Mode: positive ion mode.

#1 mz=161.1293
79.0030 ... 2
84.0815 ... 43 C5H10N+
85.0309 ... 1
98.0973 ... 5 C6H12N+
106.0640 ... 2
108.9520 ... 1
116.1092 ... 7
117.0692 ... 2
118.9689 ... 1
127.0400 ... 1
128.0714 ... 1
130.0870 ... 61 C6H12NO2+
131.0454 ... 2
131.0912 ... 1
137.0819 ... 2
143.0686 ... 1
143.1183 ... 5 C7H15N2O+
144.0686 ... 1
144.1014 ... 5
161.1294 ... 100 C7H17N2O2+ (precursor)
Which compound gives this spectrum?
Neutral formula C7H16N2O2 ([M+H]+); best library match N-Methyllysine, SMILES C(CCCNC)C(N)C(=O)O. No standard was run, so an isomer is possible. Compound class: Organic acids and derivatives > Carboxylic acids and derivatives. Retention time: 229 s.

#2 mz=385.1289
76.0382 ... 2
88.0235 ... 6
97.0307 ... 2
99.0807 ... 4
110.9482 ... 3
119.0328 ... 4
134.0281 ... 77 C4H8NO2S+
135.0375 ... 4
136.0618 ... 100
137.0653 ... 4
157.1009 ... 3
160.0721 ... 5
164.0585 ... 2
174.1113 ... 9
185.0996 ... 6
186.1041 ... 4
188.0466 ... 3
196.0943 ... 3
224.1124 ... 2
250.0750 ... 17
251.0808 ... 4
271.0102 ... 3
272.1045 ... 2
274.0667 ... 3
288.0735 ... 2
327.0023 ... 2
342.1791 ... 2
385.1314 ... 17 C14H21N6O5S+ (precursor)
Which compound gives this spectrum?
Formula C14H20N6O5S, ion [M+H]+. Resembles S-adenosylhomocysteine (Nc1ncnc2c1ncn2C1OC(CSCCC(N)C(=O)O)C(O)C1O) but not peak for peak; possibly an isomer. Class: 5-deoxyribonucleosides. Retention time: 237 s.

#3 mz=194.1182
76.0409 ... 2
83.0507 ... 1
87.0478 ... 1
89.0558 ... 1
91.0543 ... 2 C7H7+
106.0664 ... 1
107.0495 ... 3 C7H7O+
107.8445 ... 1
108.9762 ... 1
112.0339 ... 1
113.0230 ... 1
114.0519 ... 1
120.0909 ... 2
131.0511 ... 1
133.0677 ... 1
134.8196 ... 1
135.0444 ... 26 C8H7O2+
135.1179 ... 1
137.0496 ... 1
147.1236 ... 1
148.0796 ... 1
151.9509 ... 2
153.9490 ... 2
158.0774 ... 1
170.9176 ... 1
170.9754 ... 1
180.9832 ... 1
194.1185 ... 100 C11H16NO2+ (precursor)
What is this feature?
The ion is C11H16NO2+. Estimated probability 0.94. Retention time: 216 s.

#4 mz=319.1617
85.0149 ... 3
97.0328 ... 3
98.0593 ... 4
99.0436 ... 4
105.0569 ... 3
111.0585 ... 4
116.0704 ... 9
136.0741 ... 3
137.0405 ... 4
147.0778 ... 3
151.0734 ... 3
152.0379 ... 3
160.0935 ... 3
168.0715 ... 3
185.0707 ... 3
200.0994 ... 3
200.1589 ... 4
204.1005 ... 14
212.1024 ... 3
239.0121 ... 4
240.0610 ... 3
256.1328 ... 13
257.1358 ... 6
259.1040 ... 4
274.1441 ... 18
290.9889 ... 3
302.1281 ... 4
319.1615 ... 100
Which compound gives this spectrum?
Unknown. Retention time: 220 s.

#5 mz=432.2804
89.0607 ... 51 C4H9O2+
107.0684 ... 2
133.0876 ... 33 C6H13O3+
135.0798 ... 5
156.0742 ... 3
158.0968 ... 3
173.0553 ... 3
175.1222 ... 20
176.1142 ... 5
177.1135 ... 22 C8H17O4+
178.1140 ... 6
181.0187 ... 3
186.0519 ... 3
192.0633 ... 3
195.1249 ... 3
221.1391 ... 13 C10H21O5+
240.1040 ... 3
262.1491 ... 3
265.1662 ... 3
271.0689 ... 3
287.1210 ... 2
341.0963 ... 3
371.2298 ... 4
415.1842 ... 6
415.2548 ... 100 C18H39O10+
416.1866 ... 3
416.2607 ... 26
432.2824 ... 21 C18H42NO10+ (precursor)
Annotation?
The ion is C18H42NO10+. Class: Organooxygen compounds. Estimated probability 1.00. Retention time: 234 s.

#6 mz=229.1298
86.0732 ... 5
87.0080 ... 3 C3H3O3+
100.9325 ... 2
114.0674 ... 25 C4H8N3O+
116.0705 ... 13 C5H10NO2+
127.0336 ... 2
131.0937 ... 3 C4H11N4O+
138.1003 ... 4
145.9307 ... 5
153.0919 ... 5
155.0726 ... 2
164.0801 ... 3
164.9127 ... 3
166.0994 ... 9 C8H12N3O+
171.1017 ... 3
183.1290 ... 2
184.0756 ... 2
184.1099 ... 6 C8H14N3O2+
186.1138 ... 3
186.9620 ... 5
193.0822 ... 3
193.1180 ... 2
196.0917 ... 3
197.0654 ... 2
211.1000 ... 3
212.1068 ... 5
213.1042 ... 3
229.1301 ... 100 C9H17N4O3+ (precursor)
Which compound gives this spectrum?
The ion is C9H17N4O3+. Class: Carboxylic acids and derivatives. Estimated probability 0.91. Retention time: 236 s.
Candidates for C9H16N4O3 [M+H]+, with the chance of each: CC1NC(=NCCCC(N)C(=O)O)N=C1O 38%; something else 62%

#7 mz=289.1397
75.0359 ... 5
86.0976 ... 100 C5H12N+
87.0981 ... 7
88.0400 ... 16 C3H6NO2+
89.0412 ... 5
95.0866 ... 4 C7H11+
98.0220 ... 6
99.0936 ... 5
130.0520 ... 16
132.1024 ... 61 C6H14NO2+
142.0882 ... 6
158.0443 ... 27
159.0537 ... 7
169.0369 ... 4
170.0749 ... 4
183.1105 ... 10
186.1008 ... 5
201.1243 ... 44 C9H17N2O3+
202.1235 ... 4
225.1242 ... 13 C11H17N2O3+
226.0675 ... 4
226.1267 ... 9
232.0855 ... 4
243.1306 ... 21
247.1304 ... 36 C10H19N2O5+
248.1299 ... 8
271.1227 ... 7
289.1425 ... 21 C12H21N2O6+ (precursor)
What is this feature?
Ion C12H21N2O6+, likely [M+H]+ of C12H20N2O6; structure open. Class: Carboxylic acids and derivatives. Estimated probability 0.94. Retention time: 216 s.

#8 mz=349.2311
95.0498 ... 2
112.0898 ... 2
114.1040 ... 3
116.0710 ... 6 C5H10NO2+
118.0670 ... 2
119.0405 ... 2
130.0491 ... 3
130.0657 ... 4
130.0967 ... 4
138.0251 ... 2
158.0924 ... 10
171.1156 ... 2
174.9719 ... 2
175.1198 ... 100 C6H15N4O2+
176.1221 ... 12
177.0978 ... 2
177.1176 ... 2
231.0961 ... 2
313.1341 ... 3
331.1922 ... 2
333.6609 ... 3
What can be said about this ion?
The ion is C12H29N8O4+. Class: Carboxylic acids and derivatives. Estimated probability 0.99. Retention time: 232 s.

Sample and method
Source: Mus musculus
MS platform: maXis 4G
Study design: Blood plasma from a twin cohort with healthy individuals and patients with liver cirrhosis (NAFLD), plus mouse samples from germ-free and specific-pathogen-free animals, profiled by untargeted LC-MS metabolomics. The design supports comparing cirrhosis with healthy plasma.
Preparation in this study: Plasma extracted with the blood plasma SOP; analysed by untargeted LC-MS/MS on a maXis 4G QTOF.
Group: germ-free mouse
Study: Nobel twin study blood plasma
Repository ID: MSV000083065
